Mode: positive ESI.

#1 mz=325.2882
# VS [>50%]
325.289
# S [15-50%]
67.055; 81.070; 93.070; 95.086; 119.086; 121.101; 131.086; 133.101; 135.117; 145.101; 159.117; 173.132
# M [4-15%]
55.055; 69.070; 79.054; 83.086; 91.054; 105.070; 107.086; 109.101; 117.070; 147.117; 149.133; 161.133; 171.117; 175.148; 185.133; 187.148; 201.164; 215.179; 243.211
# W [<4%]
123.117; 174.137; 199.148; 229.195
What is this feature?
The ion is C24H37+. Confidence 0.94. Eluted at 3.0 min.
Peak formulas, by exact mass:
  55.055 = C4H7+
  67.055 = C5H7+
  69.070 = C5H9+
  79.054 = C6H7+
  81.070 = C6H9+
  83.086 = C6H11+
  91.054 = C7H7+
  93.070 = C7H9+
  95.086 = C7H11+
  105.070 = C8H9+
  107.086 = C8H11+
  109.101 = C8H13+
  117.070 = C9H9+
  119.086 = C9H11+
  121.101 = C9H13+
  123.117 = C9H15+
  131.086 = C10H11+
  133.101 = C10H13+
  135.117 = C10H15+
  145.101 = C11H13+
  147.117 = C11H15+
  149.133 = C11H17+
  159.117 = C12H15+
  161.133 = C12H17+
  171.117 = C13H15+
  173.132 = C13H17+
  175.148 = C13H19+
  185.133 = C14H17+
  187.148 = C14H19+
  199.148 = C15H19+
  201.164 = C15H21+
  215.179 = C16H23+
  229.195 = C17H25+ (C7H12 lost)
  243.211 = C18H27+ (C6H10 lost)
  325.289 = precursor

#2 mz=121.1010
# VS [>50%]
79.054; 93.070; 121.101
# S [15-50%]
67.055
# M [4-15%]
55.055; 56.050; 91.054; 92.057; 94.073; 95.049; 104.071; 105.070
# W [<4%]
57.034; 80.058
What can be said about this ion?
The ion is C9H13+. Confidence 1.00. Eluted at 3.0 min.
Peak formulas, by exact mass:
  55.055 = C4H7+ (C5H6 lost)
  67.055 = C5H7+ (C4H6 lost)
  79.054 = C6H7+ (C3H6 lost)
  91.054 = C7H7+ (C2H6 lost)
  93.070 = C7H9+ (C2H4 lost)
  105.070 = C8H9+ (CH4 lost)
  121.101 = precursor

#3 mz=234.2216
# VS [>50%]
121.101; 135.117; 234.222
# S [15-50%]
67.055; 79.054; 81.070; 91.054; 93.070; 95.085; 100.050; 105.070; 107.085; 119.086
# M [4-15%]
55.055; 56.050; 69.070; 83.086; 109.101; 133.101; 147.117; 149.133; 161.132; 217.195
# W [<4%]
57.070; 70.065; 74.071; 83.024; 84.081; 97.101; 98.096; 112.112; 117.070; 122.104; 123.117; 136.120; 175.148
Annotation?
The ion is C16H28N+. Confidence 1.00. Eluted at 3.1 min.
Peak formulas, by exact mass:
  55.055 = C4H7+
  56.050 = C3H6N+
  67.055 = C5H7+
  69.070 = C5H9+
  70.065 = C4H8N+
  79.054 = C6H7+
  81.070 = C6H9+
  83.086 = C6H11+
  84.081 = C5H10N+
  91.054 = C7H7+
  93.070 = C7H9+
  95.085 = C7H11+
  98.096 = C6H12N+
  105.070 = C8H9+
  107.085 = C8H11+
  109.101 = C8H13+
  112.112 = C7H14N+
  119.086 = C9H11+
  121.101 = C9H13+
  123.117 = C9H15+
  133.101 = C10H13+
  135.117 = C10H15+ (C6H13N lost)
  147.117 = C11H15+ (C5H13N lost)
  149.133 = C11H17+ (C5H11N lost)
  161.132 = C12H17+ (C4H11N lost)
  175.148 = C13H19+ (C3H9N lost)
  217.195 = C16H25+ (NH3 lost)
  234.222 = precursor

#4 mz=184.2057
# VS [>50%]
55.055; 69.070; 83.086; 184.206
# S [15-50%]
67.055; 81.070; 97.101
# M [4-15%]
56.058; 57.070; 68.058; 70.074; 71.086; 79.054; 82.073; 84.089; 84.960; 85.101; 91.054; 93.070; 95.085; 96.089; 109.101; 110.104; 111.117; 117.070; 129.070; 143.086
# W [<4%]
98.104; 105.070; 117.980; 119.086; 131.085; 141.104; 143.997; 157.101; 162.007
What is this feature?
The ion is C12H26N+. Confidence 1.00. Eluted at 3.1 min.
Peak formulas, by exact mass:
  55.055 = C4H7+
  57.070 = C4H9+
  67.055 = C5H7+
  69.070 = C5H9+
  71.086 = C5H11+
  81.070 = C6H9+
  83.086 = C6H11+
  85.101 = C6H13+ (C6H13N lost)
  95.085 = C7H11+ (C5H15N lost)
  97.101 = C7H13+ (C5H13N lost)
  111.117 = C8H15+ (C4H11N lost)
  184.206 = precursor

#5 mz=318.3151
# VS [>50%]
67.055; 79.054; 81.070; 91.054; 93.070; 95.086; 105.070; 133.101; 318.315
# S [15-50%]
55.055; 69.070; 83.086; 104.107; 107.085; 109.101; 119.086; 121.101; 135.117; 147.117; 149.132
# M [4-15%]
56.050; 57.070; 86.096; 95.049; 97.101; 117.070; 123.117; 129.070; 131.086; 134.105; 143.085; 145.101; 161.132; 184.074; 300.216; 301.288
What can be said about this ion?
The ion is C22H40N+. Confidence 0.96. Eluted at 3.1 min.
Peak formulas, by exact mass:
  55.055 = C4H7+
  56.050 = C3H6N+
  57.070 = C4H9+
  67.055 = C5H7+
  69.070 = C5H9+
  79.054 = C6H7+
  81.070 = C6H9+
  83.086 = C6H11+
  86.096 = C5H12N+
  91.054 = C7H7+
  93.070 = C7H9+
  95.086 = C7H11+
  97.101 = C7H13+
  105.070 = C8H9+
  107.085 = C8H11+
  109.101 = C8H13+
  117.070 = C9H9+
  119.086 = C9H11+
  121.101 = C9H13+
  123.117 = C9H15+
  131.086 = C10H11+
  133.101 = C10H13+
  135.117 = C10H15+
  145.101 = C11H13+
  147.117 = C11H15+
  149.132 = C11H17+
  161.132 = C12H17+
  301.288 = C22H37+ (NH3 lost)
  318.315 = precursor

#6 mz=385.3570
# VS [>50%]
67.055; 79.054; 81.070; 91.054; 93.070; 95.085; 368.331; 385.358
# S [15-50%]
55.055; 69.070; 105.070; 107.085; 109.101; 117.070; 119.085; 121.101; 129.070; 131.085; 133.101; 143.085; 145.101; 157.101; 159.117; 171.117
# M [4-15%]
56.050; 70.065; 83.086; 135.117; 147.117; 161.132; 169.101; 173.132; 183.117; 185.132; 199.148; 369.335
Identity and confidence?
The ion is C26H45N2+. Confidence 0.92. Eluted at 3.1 min.
Peak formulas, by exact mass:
  55.055 = C4H7+
  56.050 = C3H6N+
  67.055 = C5H7+
  69.070 = C5H9+
  70.065 = C4H8N+
  79.054 = C6H7+
  81.070 = C6H9+
  83.086 = C6H11+
  91.054 = C7H7+
  93.070 = C7H9+
  95.085 = C7H11+
  105.070 = C8H9+
  107.085 = C8H11+
  109.101 = C8H13+
  117.070 = C9H9+
  119.085 = C9H11+
  121.101 = C9H13+
  129.070 = C10H9+
  131.085 = C10H11+
  133.101 = C10H13+
  135.117 = C10H15+
  143.085 = C11H11+
  145.101 = C11H13+
  147.117 = C11H15+
  157.101 = C12H13+
  159.117 = C12H15+
  161.132 = C12H17+
  169.101 = C13H13+
  171.117 = C13H15+
  173.132 = C13H17+
  183.117 = C14H15+
  185.132 = C14H17+
  199.148 = C15H19+
  368.331 = C26H42N+ (NH3 lost)
  385.358 = precursor

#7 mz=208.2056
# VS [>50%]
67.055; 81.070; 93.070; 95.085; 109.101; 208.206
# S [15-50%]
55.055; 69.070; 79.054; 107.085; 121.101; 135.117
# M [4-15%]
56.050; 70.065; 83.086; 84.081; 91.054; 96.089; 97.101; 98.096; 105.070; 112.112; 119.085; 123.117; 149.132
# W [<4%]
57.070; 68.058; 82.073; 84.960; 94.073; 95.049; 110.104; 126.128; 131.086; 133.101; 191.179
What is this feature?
The ion is C14H26N+. Confidence 0.99. Eluted at 3.1 min.
Peak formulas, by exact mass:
  55.055 = C4H7+
  56.050 = C3H6N+
  67.055 = C5H7+
  69.070 = C5H9+
  70.065 = C4H8N+
  79.054 = C6H7+
  81.070 = C6H9+
  83.086 = C6H11+
  84.081 = C5H10N+
  91.054 = C7H7+
  93.070 = C7H9+
  95.085 = C7H11+
  97.101 = C7H13+
  98.096 = C6H12N+
  105.070 = C8H9+
  107.085 = C8H11+
  109.101 = C8H13+ (C6H13N lost)
  112.112 = C7H14N+ (C7H12 lost)
  121.101 = C9H13+ (C5H13N lost)
  123.117 = C9H15+ (C5H11N lost)
  135.117 = C10H15+ (C4H11N lost)
  149.132 = C11H17+ (C3H9N lost)
  208.206 = precursor

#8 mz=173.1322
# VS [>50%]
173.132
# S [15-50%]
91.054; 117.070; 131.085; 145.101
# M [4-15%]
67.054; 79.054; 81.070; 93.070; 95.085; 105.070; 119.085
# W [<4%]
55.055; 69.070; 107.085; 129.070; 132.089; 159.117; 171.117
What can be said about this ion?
The ion is C13H17+. Confidence 0.99. Eluted at 3.1 min.
Peak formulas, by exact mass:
  67.054 = C5H7+
  79.054 = C6H7+ (C7H10 lost)
  81.070 = C6H9+ (C7H8 lost)
  91.054 = C7H7+ (C6H10 lost)
  93.070 = C7H9+ (C6H8 lost)
  95.085 = C7H11+ (C6H6 lost)
  105.070 = C8H9+ (C5H8 lost)
  107.085 = C8H11+ (C5H6 lost)
  117.070 = C9H9+ (C4H8 lost)
  119.085 = C9H11+ (C4H6 lost)
  131.085 = C10H11+ (C3H6 lost)
  145.101 = C11H13+ (C2H4 lost)
  159.117 = C12H15+ (CH2 lost)
  173.132 = precursor

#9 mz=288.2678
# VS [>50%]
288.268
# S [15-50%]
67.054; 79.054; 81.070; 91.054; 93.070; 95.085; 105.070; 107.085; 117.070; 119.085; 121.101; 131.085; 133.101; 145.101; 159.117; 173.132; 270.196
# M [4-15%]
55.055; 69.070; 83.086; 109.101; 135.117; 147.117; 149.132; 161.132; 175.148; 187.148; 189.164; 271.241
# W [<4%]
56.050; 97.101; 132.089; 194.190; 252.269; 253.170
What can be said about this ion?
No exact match. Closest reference: FA 20:3 ([M+H-H2O]+ 289.2526), shifted by -0.9840 (+HN -O). That gives C20H34N+. Reads as O replaced by NH (such as acid to amide). The link is tentative. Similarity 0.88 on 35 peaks. Eluted at 3.1 min.
Peak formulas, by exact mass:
  55.055 = C4H7+
  67.054 = C5H7+
  69.070 = C5H9+
  79.054 = C6H7+
  81.070 = C6H9+
  83.086 = C6H11+
  91.054 = C7H7+
  93.070 = C7H9+
  95.085 = C7H11+
  97.101 = C7H13+
  105.070 = C8H9+
  107.085 = C8H11+
  109.101 = C8H13+
  117.070 = C9H9+
  119.085 = C9H11+
  121.101 = C9H13+
  131.085 = C10H11+
  133.101 = C10H13+
  135.117 = C10H15+
  145.101 = C11H13+
  147.117 = C11H15+
  149.132 = C11H17+
  159.117 = C12H15+
  161.132 = C12H17+
  173.132 = C13H17+
  175.148 = C13H19+
  187.148 = C14H19+
  189.164 = C14H21+ (C6H13N lost)
  271.241 = C20H31+ (NH3 lost)
  288.268 = precursor

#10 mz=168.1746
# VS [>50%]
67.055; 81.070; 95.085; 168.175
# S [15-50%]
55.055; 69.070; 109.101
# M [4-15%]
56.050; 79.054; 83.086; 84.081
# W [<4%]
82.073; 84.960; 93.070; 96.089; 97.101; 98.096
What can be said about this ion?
The ion is C11H22N+. Confidence 1.00. Eluted at 3.2 min.
Peak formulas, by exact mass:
  55.055 = C4H7+
  56.050 = C3H6N+
  67.055 = C5H7+
  69.070 = C5H9+ (C6H13N lost)
  79.054 = C6H7+ (C5H15N lost)
  81.070 = C6H9+ (C5H13N lost)
  83.086 = C6H11+ (C5H11N lost)
  84.081 = C5H10N+ (C6H12 lost)
  95.085 = C7H11+ (C4H11N lost)
  109.101 = C8H13+ (C3H9N lost)
  168.175 = precursor

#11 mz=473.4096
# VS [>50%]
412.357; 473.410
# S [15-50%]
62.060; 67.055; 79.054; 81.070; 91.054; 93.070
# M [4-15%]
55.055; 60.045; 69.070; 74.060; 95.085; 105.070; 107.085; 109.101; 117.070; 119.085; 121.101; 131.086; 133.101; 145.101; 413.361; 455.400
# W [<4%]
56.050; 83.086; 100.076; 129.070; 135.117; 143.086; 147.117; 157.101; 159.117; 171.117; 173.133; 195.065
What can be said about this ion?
Ion C30H53N2O2+, likely [M+H]+ of C30H52N2O2; structure open. Confidence 0.82. Eluted at 3.2 min.
Peak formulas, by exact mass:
  55.055 = C4H7+
  56.050 = C3H6N+
  60.045 = C2H6NO+
  62.060 = C2H8NO+
  67.055 = C5H7+
  69.070 = C5H9+
  74.060 = C3H8NO+
  79.054 = C6H7+
  81.070 = C6H9+
  83.086 = C6H11+
  91.054 = C7H7+
  93.070 = C7H9+
  95.085 = C7H11+
  100.076 = C5H10NO+
  105.070 = C8H9+
  107.085 = C8H11+
  109.101 = C8H13+
  117.070 = C9H9+
  119.085 = C9H11+
  121.101 = C9H13+
  129.070 = C10H9+
  131.086 = C10H11+
  133.101 = C10H13+
  135.117 = C10H15+
  143.086 = C11H11+
  145.101 = C11H13+
  147.117 = C11H15+
  157.101 = C12H13+
  159.117 = C12H15+
  171.117 = C13H15+
  173.133 = C13H17+
  412.357 = C28H46NO+ (C2H7NO lost)
  455.400 = C30H51N2O+ (H2O lost)
  473.410 = precursor

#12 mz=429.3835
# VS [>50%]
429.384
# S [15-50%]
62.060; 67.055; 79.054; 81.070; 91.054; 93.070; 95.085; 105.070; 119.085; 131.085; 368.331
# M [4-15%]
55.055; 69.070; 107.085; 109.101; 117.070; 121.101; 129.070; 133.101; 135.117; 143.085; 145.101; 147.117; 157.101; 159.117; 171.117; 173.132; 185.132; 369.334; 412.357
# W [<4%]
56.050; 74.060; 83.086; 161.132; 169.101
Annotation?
Best ion formula, uncertain: C28H49N2O+. Confidence 0.78. Eluted at 3.2 min.
Peak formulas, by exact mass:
  55.055 = C4H7+
  56.050 = C3H6N+
  62.060 = C2H8NO+
  67.055 = C5H7+
  69.070 = C5H9+
  74.060 = C3H8NO+
  79.054 = C6H7+
  81.070 = C6H9+
  83.086 = C6H11+
  91.054 = C7H7+
  93.070 = C7H9+
  95.085 = C7H11+
  105.070 = C8H9+
  107.085 = C8H11+
  109.101 = C8H13+
  117.070 = C9H9+
  119.085 = C9H11+
  121.101 = C9H13+
  129.070 = C10H9+
  131.085 = C10H11+
  133.101 = C10H13+
  135.117 = C10H15+
  143.085 = C11H11+
  145.101 = C11H13+
  147.117 = C11H15+
  157.101 = C12H13+
  159.117 = C12H15+
  161.132 = C12H17+
  169.101 = C13H13+
  171.117 = C13H15+
  173.132 = C13H17+
  185.132 = C14H17+
  368.331 = C26H42N+ (C2H7NO lost)
  412.357 = C28H46NO+ (NH3 lost)
  429.384 = precursor

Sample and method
Source given for the study: environmental samples
MS platform: Q Exactive
Preparation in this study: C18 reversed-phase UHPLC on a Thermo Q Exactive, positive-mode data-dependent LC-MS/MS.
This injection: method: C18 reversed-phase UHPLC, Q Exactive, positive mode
Study: EMP 500 Metabolomics
Repository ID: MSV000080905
